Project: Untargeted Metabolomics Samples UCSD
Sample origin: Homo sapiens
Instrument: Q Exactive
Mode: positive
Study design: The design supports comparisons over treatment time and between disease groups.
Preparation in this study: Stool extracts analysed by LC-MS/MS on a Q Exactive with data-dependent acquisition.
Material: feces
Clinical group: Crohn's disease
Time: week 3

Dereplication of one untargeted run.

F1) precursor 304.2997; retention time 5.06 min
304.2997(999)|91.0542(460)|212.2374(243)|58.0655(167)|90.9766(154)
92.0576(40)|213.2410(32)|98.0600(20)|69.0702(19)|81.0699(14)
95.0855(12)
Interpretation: Benzododecinium, CCCCCCCCCCCC[N+](C)(C)Cc1ccccc1 or a close isomer (C21H38N, [M]+). Likely class: Benzene and substituted derivatives.
Chance of each structure for C21H38N [M]+: Benzododecinium, CCCCCCCCCCCC[N+](C)(C)Cc1ccccc1 0.93; other 0.07
Peak formulas, by exact mass: 304.2997 = C21H38N+ (precursor); 212.2374 = C14H30N+ (C7H8 lost); 91.0542 = C7H7+; 69.0702 = C5H9+; 58.0655 = C3H8N+

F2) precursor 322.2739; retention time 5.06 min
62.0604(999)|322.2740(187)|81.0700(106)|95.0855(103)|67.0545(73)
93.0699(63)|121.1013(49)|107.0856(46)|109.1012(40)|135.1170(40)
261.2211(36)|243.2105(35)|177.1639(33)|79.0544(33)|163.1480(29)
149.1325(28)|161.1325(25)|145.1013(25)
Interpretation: Ion formula C20H36NO2+; adduct and structure open. Likely class: Organonitrogen compounds.
Peak formulas, by exact mass: 322.2740 = C20H36NO2+ (precursor); 121.1013 = C9H13+; 107.0856 = C8H11+; 95.0855 = C7H11+; 93.0699 = C7H9+; 81.0700 = C6H9+; 67.0545 = C5H7+; 62.0604 = C2H8NO+

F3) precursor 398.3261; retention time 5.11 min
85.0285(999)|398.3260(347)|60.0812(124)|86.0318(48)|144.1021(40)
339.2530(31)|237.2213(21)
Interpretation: Ion formula C23H44NO4+; adduct and structure open. Likely class: Fatty Acyls.
Peak formulas, by exact mass: 398.3260 = C23H44NO4+ (precursor); 85.0285 = C4H5O2+; 60.0812 = C3H10N+

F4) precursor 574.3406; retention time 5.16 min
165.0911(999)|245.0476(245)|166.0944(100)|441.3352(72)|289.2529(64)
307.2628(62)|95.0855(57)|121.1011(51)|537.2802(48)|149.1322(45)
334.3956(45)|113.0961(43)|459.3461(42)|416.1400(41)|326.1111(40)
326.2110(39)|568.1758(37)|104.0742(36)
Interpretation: Likely formula C29H48O8S ([M+NH4]+, ion C29H52NO8S+). Likely class: Prenol lipids.
Chance of each structure for C29H48O8S [M+NH4]+: Cc1c(C)c2c(c(C)c1OS(=O)(=O)O)CCC(C)(CCCC(C)CCCC(C)(O)CCCC(C)C(=O)O)O2 (in silico) 0.16; other 0.84
Peak formulas, by exact mass: 307.2628 = C20H35O2+; 289.2529 = C20H33O+; 245.0476 = C10H13O5S+; 165.0911 = C10H13O2+; 149.1322 = C11H17+; 121.1011 = C9H13+; 113.0961 = C7H13O+; 95.0855 = C7H11+

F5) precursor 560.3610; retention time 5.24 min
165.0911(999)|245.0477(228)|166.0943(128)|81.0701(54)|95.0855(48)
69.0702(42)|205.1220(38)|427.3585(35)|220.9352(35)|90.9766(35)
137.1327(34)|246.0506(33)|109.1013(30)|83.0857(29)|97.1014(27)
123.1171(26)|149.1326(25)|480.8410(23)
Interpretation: Likely formula C29H50O7S ([M+NH4]+, ion C29H54NO7S+). Likely class: Prenol lipids.
Peak formulas, by exact mass: 245.0477 = C10H13O5S+; 165.0911 = C10H13O2+; 95.0855 = C7H11+; 81.0701 = C6H9+; 69.0702 = C5H9+

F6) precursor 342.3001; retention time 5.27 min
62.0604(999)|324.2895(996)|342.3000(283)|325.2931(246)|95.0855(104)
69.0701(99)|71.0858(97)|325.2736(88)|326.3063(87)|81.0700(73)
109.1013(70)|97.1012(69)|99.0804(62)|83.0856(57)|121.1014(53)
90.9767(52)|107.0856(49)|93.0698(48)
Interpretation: Ion formula C20H40NO3+; adduct and structure open. Likely class: Organonitrogen compounds.
Peak formulas, by exact mass: 342.3000 = C20H40NO3+ (precursor); 325.2736 = C20H37O3+ (NH3 lost); 324.2895 = C20H38NO2+ (H2O lost); 121.1014 = C9H13+; 109.1013 = C8H13+; 107.0856 = C8H11+; 99.0804 = C6H11O+; 97.1012 = C7H13+; 95.0855 = C7H11+; 93.0698 = C7H9+; 83.0856 = C6H11+; 81.0700 = C6H9+; 71.0858 = C5H11+; 69.0701 = C5H9+; 62.0604 = C2H8NO+

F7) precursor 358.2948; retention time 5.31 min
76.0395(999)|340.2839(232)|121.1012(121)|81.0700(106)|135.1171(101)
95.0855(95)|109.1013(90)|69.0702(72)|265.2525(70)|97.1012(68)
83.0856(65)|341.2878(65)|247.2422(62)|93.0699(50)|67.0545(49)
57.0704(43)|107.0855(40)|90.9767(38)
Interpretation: Ion formula C20H40NO4+; adduct and structure open. Likely class: Carboxylic acids and derivatives.
Peak formulas, by exact mass: 340.2839 = C20H38NO3+ (H2O lost); 265.2525 = C18H33O+ (C2H7NO3 lost); 247.2422 = C18H31+; 135.1171 = C10H15+; 121.1012 = C9H13+; 109.1013 = C8H13+; 97.1012 = C7H13+; 95.0855 = C7H11+; 93.0699 = C7H9+; 83.0856 = C6H11+; 81.0700 = C6H9+; 76.0395 = C2H6NO2+; 69.0702 = C5H9+; 67.0545 = C5H7+; 57.0704 = C4H9+

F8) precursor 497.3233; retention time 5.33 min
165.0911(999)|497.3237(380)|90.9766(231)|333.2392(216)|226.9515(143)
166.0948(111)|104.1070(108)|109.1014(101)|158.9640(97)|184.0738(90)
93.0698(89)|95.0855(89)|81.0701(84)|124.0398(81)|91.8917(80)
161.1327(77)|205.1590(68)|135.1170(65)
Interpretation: Ion formula C29H46NaO5+; adduct and structure open. Another ion of the same compound would help confirm this.
Peak formulas, by exact mass: 497.3237 = C29H46NaO5+ (precursor); 205.1590 = C14H21O+; 165.0911 = C10H13O2+; 161.1327 = C12H17+; 135.1170 = C10H15+; 109.1014 = C8H13+; 95.0855 = C7H11+; 93.0698 = C7H9+; 81.0701 = C6H9+
